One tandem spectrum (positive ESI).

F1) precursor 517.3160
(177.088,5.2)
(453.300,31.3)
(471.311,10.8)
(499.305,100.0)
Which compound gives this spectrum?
Likely formula C30H44O7 ([M+H]+, ion C30H45O7+). Confidence 0.79. RT = 445 s.
Peaks:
499.305: C30H43O6+ (loss of H2O)
471.311: C29H43O5+ (loss of CH2O2)
453.300: C29H41O4+ (loss of CH2O2 + H2O)

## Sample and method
Organism or sample type: Theobroma cacao
Mass spectrometer: Orbitrap Fusion
Study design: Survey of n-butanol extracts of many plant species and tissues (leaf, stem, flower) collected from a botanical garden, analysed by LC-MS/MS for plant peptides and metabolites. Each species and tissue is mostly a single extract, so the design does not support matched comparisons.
Setting: botanical garden, adult live plants
Material: leaf
Dataset: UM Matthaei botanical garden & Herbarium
